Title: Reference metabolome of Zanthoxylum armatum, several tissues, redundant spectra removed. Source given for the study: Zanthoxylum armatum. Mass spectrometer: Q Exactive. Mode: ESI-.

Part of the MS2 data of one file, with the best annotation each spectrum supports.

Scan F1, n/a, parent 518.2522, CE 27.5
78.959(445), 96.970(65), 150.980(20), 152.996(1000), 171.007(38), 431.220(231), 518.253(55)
Lipid LPS 18:3 (C24H42NO9P, [M-H]-); chains and positions are not fixed. Estimated probability 0.94.
Peaks:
78.959: O3P-
96.970: H2O4P-
152.996: C3H6O5P-
431.220: C21H36O7P- loss of C3H5NO2
518.253: C24H41NO9P- (precursor)

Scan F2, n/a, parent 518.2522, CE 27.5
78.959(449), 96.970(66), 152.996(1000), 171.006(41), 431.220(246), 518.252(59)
Lipid LPS 18:3 (C24H42NO9P, [M-H]-); chains and positions are not fixed. Estimated probability 0.94.
Peaks:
78.959: O3P-
96.970: H2O4P-
152.996: C3H6O5P-
171.006: C3H8O6P-
431.220: C21H36O7P- loss of C3H5NO2
518.252: C24H41NO9P- (precursor)

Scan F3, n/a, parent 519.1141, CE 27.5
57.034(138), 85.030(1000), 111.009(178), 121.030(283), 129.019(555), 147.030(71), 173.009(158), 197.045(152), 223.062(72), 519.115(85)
Ion C24H23O13-, likely [M-H]- of C24H24O13; structure open. Estimated probability 0.95.
Peaks:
57.034: C3H5O-
85.030: C4H5O2-
111.009: C5H3O3-
121.030: C7H5O2-
129.019: C5H5O4-
147.030: C5H7O5-
173.009: C6H5O6-
197.045: C9H9O5-
223.062: C11H11O5-
519.115: C24H23O13- (precursor)

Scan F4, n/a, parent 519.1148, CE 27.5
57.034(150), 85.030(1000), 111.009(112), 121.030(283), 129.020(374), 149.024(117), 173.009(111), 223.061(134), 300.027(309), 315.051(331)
Ion C24H23O13-, likely [M-H]- of C24H24O13; structure open. Estimated probability 0.94.
Peaks:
57.034: C3H5O-
85.030: C4H5O2-
111.009: C5H3O3-
121.030: C7H5O2-
129.020: C5H5O4-
149.024: C8H5O3-
173.009: C6H5O6-
223.061: C11H11O5-
300.027: C15H8O7-•
315.051: C16H11O7-

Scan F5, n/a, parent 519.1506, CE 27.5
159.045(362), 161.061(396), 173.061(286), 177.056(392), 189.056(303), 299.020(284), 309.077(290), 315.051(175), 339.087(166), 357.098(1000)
Ion C25H27O12-, likely [M-H]- of C25H28O12; structure open. Class: Lignan glycosides. Estimated probability 1.00.
Peaks:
159.045: C10H7O2-
161.061: C10H9O2-
173.061: C11H9O2-
177.056: C10H9O3-
189.056: C11H9O3-
309.077: C18H13O5-
315.051: C16H11O7-
339.087: C19H15O6-
357.098: C19H17O7-

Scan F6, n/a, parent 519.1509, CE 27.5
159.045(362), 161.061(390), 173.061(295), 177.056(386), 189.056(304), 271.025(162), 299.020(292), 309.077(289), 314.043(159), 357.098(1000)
Ion C25H27O12-, likely [M-H]- of C25H28O12; structure open. Class: Lignan glycosides. Estimated probability 1.00.
Peaks:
159.045: C10H7O2-
161.061: C10H9O2-
173.061: C11H9O2-
177.056: C10H9O3-
189.056: C11H9O3-
309.077: C18H13O5-
314.043: C16H10O7-•
357.098: C19H17O7-

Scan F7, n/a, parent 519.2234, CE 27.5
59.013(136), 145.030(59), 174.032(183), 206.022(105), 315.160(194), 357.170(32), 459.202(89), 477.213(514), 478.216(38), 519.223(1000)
Composition C27H35O10-; not identified further. Estimated probability 0.99.
Peaks:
59.013: C2H3O2-
145.030: C9H5O2-
174.032: C10H6O3-•
206.022: C10H6O5-•
459.202: C25H31O8- loss of C2H4O2
477.213: C25H33O9- loss of C2H2O
519.223: C27H35O10- (precursor)

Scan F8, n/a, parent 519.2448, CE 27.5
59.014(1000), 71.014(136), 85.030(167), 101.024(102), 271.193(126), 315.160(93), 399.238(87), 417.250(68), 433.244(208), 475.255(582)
Ion C24H39O12-, likely [M-H]- of C24H40O12; structure open. Estimated probability 0.95.
Peaks:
59.014: C2H3O2-
71.014: C3H3O2-
85.030: C4H5O2-
101.024: C4H5O3-
271.193: C15H27O4-
417.250: C21H37O8-
475.255: C23H39O10- loss of CO2

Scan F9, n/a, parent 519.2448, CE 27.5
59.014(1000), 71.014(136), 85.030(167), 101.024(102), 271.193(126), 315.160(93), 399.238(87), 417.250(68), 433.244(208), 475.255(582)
Ion C24H39O12-, likely [M-H]- of C24H40O12; structure open. Estimated probability 0.95.
Peaks:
59.014: C2H3O2-
71.014: C3H3O2-
85.030: C4H5O2-
101.024: C4H5O3-
271.193: C15H27O4-
417.250: C21H37O8-
475.255: C23H39O10- loss of CO2

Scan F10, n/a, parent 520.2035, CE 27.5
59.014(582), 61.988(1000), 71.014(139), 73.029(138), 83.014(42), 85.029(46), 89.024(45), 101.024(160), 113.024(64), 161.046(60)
Level 4: C22H34NO13-.
Peaks:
59.014: C2H3O2-
71.014: C3H3O2-
73.029: C3H5O2-
83.014: C4H3O2-
85.029: C4H5O2-
89.024: C3H5O3-
101.024: C4H5O3-
113.024: C5H5O3-
161.046: C6H9O5-

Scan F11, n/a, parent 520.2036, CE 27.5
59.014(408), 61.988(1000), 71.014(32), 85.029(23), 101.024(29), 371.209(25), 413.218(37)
Precursor ion composition C22H34NO13-; no structure assigned.
Peaks:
59.014: C2H3O2-

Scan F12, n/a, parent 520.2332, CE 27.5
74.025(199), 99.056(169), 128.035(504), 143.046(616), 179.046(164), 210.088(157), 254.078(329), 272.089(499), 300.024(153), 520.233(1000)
Composition C22H38N3O9S-; not identified further. Class: Carboxylic acids and derivatives. Estimated probability 0.98.
Peaks:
74.025: C2H4NO2-
99.056: C4H7N2O-
128.035: C5H6NO3-
143.046: C5H7N2O3-
179.046: C8H7N2O3-
210.088: C9H12N3O3-
520.233: C22H38N3O9S- (precursor)

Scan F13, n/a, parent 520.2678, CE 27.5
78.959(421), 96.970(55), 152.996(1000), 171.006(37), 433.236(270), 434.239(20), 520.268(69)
Ion C24H43NO9P-, likely [M-H]- of C24H44NO9P; structure open. Class: Glycerophospholipids. Estimated probability 1.00.
Peaks:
78.959: O3P-
96.970: H2O4P-
152.996: C3H6O5P-
433.236: C21H38O7P- loss of C3H5NO2
520.268: C24H43NO9P- (precursor)

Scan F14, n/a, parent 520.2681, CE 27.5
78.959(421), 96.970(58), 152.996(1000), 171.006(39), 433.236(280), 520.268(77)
Ion C24H43NO9P-, likely [M-H]- of C24H44NO9P; structure open. Class: Glycerophospholipids. Estimated probability 1.00.
Peaks:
78.959: O3P-
96.970: H2O4P-
152.996: C3H6O5P-
433.236: C21H38O7P- loss of C3H5NO2
520.268: C24H43NO9P- (precursor)

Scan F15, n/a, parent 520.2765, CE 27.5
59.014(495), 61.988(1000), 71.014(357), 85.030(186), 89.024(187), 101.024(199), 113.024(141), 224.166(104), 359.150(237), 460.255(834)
Composition C24H42NO11-; not identified further. Estimated probability 0.91.
Peaks:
59.014: C2H3O2-
71.014: C3H3O2-
85.030: C4H5O2-
89.024: C3H5O3-
101.024: C4H5O3-
113.024: C5H5O3-
224.166: C13H22NO2-
460.255: C22H38NO9- loss of C2H4O2

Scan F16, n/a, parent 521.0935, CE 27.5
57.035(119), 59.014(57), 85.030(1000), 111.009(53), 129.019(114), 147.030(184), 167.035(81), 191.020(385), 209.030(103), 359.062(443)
Ion C23H21O14-, likely [M-H]- of C23H22O14; structure open. Class: Organooxygen compounds. Estimated probability 1.00.
Peaks:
57.035: C3H5O-
59.014: C2H3O2-
85.030: C4H5O2-
111.009: C5H3O3-
129.019: C5H5O4-
147.030: C5H7O5-
167.035: C8H7O4-
191.020: C6H7O7-
209.030: C6H9O8-
359.062: C14H15O11-

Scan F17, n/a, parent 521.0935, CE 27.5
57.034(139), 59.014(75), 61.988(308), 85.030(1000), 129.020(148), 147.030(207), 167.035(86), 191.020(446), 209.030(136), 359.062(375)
Composition C23H21O14-; not identified further. Class: Organooxygen compounds. Estimated probability 1.00.
Peaks:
57.034: C3H5O-
59.014: C2H3O2-
85.030: C4H5O2-
129.020: C5H5O4-
147.030: C5H7O5-
167.035: C8H7O4-
191.020: C6H7O7-
209.030: C6H9O8-
359.062: C14H15O11-

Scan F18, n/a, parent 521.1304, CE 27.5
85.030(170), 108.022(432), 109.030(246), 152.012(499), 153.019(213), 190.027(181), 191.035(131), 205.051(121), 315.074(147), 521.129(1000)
Composition C24H25O13-; not identified further. Class: Organooxygen compounds. Estimated probability 1.00.
Peaks:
85.030: C4H5O2-
108.022: C6H4O2-•
109.030: C6H5O2-
152.012: C7H4O4-•
153.019: C7H5O4-
190.027: C10H6O4-•
191.035: C10H7O4-
205.051: C11H9O4-
315.074: C13H15O9-
521.129: C24H25O13- (precursor)

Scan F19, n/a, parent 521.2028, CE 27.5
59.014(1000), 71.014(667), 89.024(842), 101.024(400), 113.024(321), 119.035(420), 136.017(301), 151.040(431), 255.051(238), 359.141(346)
Ion C26H33O11-, likely [M-H]- of C26H34O11; structure open. Class: Lignan glycosides. Estimated probability 0.95.
Peaks:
59.014: C2H3O2-
71.014: C3H3O2-
89.024: C3H5O3-
101.024: C4H5O3-
113.024: C5H5O3-
119.035: C4H7O4-
136.017: C7H4O3-•
151.040: C8H7O3-
255.051: C11H11O7-

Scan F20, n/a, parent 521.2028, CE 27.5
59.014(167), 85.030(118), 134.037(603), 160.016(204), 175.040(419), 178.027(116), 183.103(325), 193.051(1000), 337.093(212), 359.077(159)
Composition C26H33O11-; not identified further. Estimated probability 0.99.
Peaks:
59.014: C2H3O2-
85.030: C4H5O2-
134.037: C8H6O2-•
175.040: C10H7O3-
178.027: C9H6O4-•
183.103: C10H15O3-
193.051: C10H9O4-
337.093: C16H17O8-

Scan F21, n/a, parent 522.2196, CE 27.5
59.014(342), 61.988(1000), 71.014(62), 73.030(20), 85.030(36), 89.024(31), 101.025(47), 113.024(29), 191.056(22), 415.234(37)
Formula only (level 4): ion C22H36NO13-; adduct uncertain.
Peaks:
59.014: C2H3O2-
71.014: C3H3O2-
101.025: C4H5O3-

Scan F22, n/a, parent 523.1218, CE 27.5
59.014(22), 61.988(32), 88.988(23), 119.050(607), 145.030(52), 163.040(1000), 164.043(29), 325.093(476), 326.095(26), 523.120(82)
Ion C21H28ClO13-, likely [M+Cl]- of C21H28O13; structure open. Estimated probability 0.99.
Peaks:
119.050: C8H7O-
145.030: C9H5O2-
163.040: C9H7O3-
325.093: C15H17O8-
523.120: C21H28ClO13- (precursor)

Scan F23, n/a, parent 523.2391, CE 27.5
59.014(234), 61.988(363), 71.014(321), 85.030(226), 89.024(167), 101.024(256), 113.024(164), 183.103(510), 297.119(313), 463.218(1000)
Composition C23H39O13-; not identified further. Estimated probability 1.00.
Peaks:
59.014: C2H3O2-
71.014: C3H3O2-
85.030: C4H5O2-
89.024: C3H5O3-
101.024: C4H5O3-
113.024: C5H5O3-
183.103: C10H15O3-
297.119: C11H21O9-
463.218: C21H35O11- loss of C2H4O2

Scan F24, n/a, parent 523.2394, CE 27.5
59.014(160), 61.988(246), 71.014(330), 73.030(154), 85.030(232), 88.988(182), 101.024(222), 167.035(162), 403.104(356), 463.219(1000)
Composition C23H39O13-; not identified further. Estimated probability 1.00.
Peaks:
59.014: C2H3O2-
71.014: C3H3O2-
73.030: C3H5O2-
85.030: C4H5O2-
88.988: C2HO4-
101.024: C4H5O3-
167.035: C8H7O4-
463.219: C21H35O11- loss of C2H4O2

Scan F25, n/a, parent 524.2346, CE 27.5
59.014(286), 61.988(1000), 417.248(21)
Level 4: C22H38NO13-.
Peaks:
59.014: C2H3O2-

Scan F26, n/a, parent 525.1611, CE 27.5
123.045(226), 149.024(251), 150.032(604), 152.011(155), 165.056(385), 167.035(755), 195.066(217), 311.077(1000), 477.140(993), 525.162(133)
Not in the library, but it fragments like 3-methoxy-4-[2-methoxy-4-(1,2,3-trihydroxypropyl)phenoxy]benzoic acid (COc1cc(C(=O)O)ccc1Oc1ccc(C(O)C(O)CO)cc1OC) offset by +162.0528 = +C6H10O5. Likely C24H30O13, observed as [M-H]-. The scaffold is a hypothesis.
Peaks:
123.045: C7H7O2-
149.024: C8H5O3-
150.032: C8H6O3-•
152.011: C7H4O4-•
165.056: C9H9O3-
167.035: C8H7O4-
195.066: C10H11O4-
311.077: C14H15O8-
477.140: C23H25O11- loss of CH4O2
525.162: C24H29O13- (precursor)

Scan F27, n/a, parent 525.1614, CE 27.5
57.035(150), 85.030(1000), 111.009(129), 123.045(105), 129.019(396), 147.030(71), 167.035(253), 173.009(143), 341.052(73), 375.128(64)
Ion C24H29O13-, likely [M-H]- of C24H30O13; structure open. Estimated probability 1.00.
Peaks:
57.035: C3H5O-
85.030: C4H5O2-
111.009: C5H3O3-
123.045: C7H7O2-
129.019: C5H5O4-
147.030: C5H7O5-
167.035: C8H7O4-
173.009: C6H5O6-
341.052: C14H13O10-

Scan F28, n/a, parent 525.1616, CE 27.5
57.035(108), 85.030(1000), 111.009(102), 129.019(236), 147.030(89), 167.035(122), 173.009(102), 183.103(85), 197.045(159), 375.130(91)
Ion C24H29O13-, likely [M-H]- of C24H30O13; structure open. Estimated probability 0.99.
Peaks:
57.035: C3H5O-
85.030: C4H5O2-
111.009: C5H3O3-
129.019: C5H5O4-
147.030: C5H7O5-
167.035: C8H7O4-
173.009: C6H5O6-
183.103: C10H15O3-
197.045: C9H9O5-
375.130: C16H23O10-

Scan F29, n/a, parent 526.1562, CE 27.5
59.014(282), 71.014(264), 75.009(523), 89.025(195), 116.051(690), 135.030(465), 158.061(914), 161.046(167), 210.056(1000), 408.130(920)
Composition C23H28NO13-; not identified further. Estimated probability 0.93.
Peaks:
59.014: C2H3O2-
71.014: C3H3O2-
75.009: C2H3O3-
89.025: C3H5O3-
116.051: C8H6N-
135.030: C4H7O5-
158.061: C10H8NO-
161.046: C6H9O5-
210.056: C13H8NO2-
408.130: C19H22NO9-

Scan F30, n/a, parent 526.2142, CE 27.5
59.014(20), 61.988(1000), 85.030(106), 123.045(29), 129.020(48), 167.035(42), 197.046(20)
Level 4: C21H36NO14-.
Peaks:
85.030: C4H5O2-
129.020: C5H5O4-
167.035: C8H7O4-

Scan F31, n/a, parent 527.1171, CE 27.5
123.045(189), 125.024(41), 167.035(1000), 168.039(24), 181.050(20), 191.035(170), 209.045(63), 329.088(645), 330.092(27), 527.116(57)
Ion C20H28ClO14-, likely [M+Cl]- of C20H28O14; structure open. Estimated probability 0.99.
Peaks:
123.045: C7H7O2-
125.024: C6H5O3-
167.035: C8H7O4-
191.035: C10H7O4-
209.045: C10H9O5-
329.088: C14H17O9-
527.116: C20H28ClO14- (precursor)

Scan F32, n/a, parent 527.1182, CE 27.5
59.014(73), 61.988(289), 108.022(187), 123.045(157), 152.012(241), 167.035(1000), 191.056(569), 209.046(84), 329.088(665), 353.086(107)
Composition C20H28ClO14-; not identified further. Estimated probability 0.99.
Peaks:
59.014: C2H3O2-
108.022: C6H4O2-•
123.045: C7H7O2-
152.012: C7H4O4-•
167.035: C8H7O4-
191.056: C7H11O6-
209.046: C10H9O5-
329.088: C14H17O9-
353.086: C10H22ClO11-

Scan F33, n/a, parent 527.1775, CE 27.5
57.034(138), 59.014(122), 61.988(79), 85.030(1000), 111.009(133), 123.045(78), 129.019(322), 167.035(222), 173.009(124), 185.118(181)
Ion C24H31O13-, likely [M-H]- of C24H32O13; structure open. Estimated probability 0.99.
Peaks:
57.034: C3H5O-
59.014: C2H3O2-
85.030: C4H5O2-
111.009: C5H3O3-
123.045: C7H7O2-
129.019: C5H5O4-
167.035: C8H7O4-
173.009: C6H5O6-
185.118: C10H17O3-

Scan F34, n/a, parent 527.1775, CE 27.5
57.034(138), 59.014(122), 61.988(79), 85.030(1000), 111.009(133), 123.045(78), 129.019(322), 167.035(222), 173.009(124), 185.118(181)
Ion C24H31O13-, likely [M-H]- of C24H32O13; structure open. Estimated probability 0.99.
Peaks:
57.034: C3H5O-
59.014: C2H3O2-
85.030: C4H5O2-
111.009: C5H3O3-
123.045: C7H7O2-
129.019: C5H5O4-
167.035: C8H7O4-
173.009: C6H5O6-
185.118: C10H17O3-

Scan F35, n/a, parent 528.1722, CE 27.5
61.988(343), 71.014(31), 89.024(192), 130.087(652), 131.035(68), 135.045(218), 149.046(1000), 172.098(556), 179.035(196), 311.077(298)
Level 4: C23H30NO13-.
Peaks:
89.024: C3H5O3-
130.087: C6H12NO2-
131.035: C5H7O4-
135.045: C8H7O2-
149.046: C5H9O5-
172.098: C8H14NO3-
179.035: C9H7O4-
311.077: C14H15O8-

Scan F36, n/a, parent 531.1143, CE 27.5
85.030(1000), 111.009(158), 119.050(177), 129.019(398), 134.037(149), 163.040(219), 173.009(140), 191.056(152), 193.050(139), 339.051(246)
Ion C25H23O13-, likely [M-H]- of C25H24O13; structure open. Class: Organooxygen compounds. Estimated probability 0.98.
Peaks:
85.030: C4H5O2-
111.009: C5H3O3-
119.050: C8H7O-
129.019: C5H5O4-
134.037: C8H6O2-•
163.040: C9H7O3-
173.009: C6H5O6-
191.056: C7H11O6-
193.050: C10H9O4-
339.051: C18H11O7-

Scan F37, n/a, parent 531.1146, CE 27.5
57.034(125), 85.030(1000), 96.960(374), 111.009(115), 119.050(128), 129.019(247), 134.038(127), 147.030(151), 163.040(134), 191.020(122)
Ion C25H23O13-, likely [M-H]- of C25H24O13; structure open. Class: Organooxygen compounds. Estimated probability 1.00.
Peaks:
57.034: C3H5O-
85.030: C4H5O2-
111.009: C5H3O3-
119.050: C8H7O-
129.019: C5H5O4-
134.038: C8H6O2-•
147.030: C5H7O5-
163.040: C9H7O3-
191.020: C6H7O7-

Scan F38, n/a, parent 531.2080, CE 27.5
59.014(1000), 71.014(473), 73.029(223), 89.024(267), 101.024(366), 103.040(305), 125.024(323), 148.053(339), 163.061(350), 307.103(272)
Composition C24H35O13-; not identified further. Estimated probability 0.99.
Peaks:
59.014: C2H3O2-
71.014: C3H3O2-
73.029: C3H5O2-
89.024: C3H5O3-
101.024: C4H5O3-
103.040: C4H7O3-
125.024: C6H5O3-
148.053: C9H8O2-•
163.061: C6H11O5-
307.103: C12H19O9-
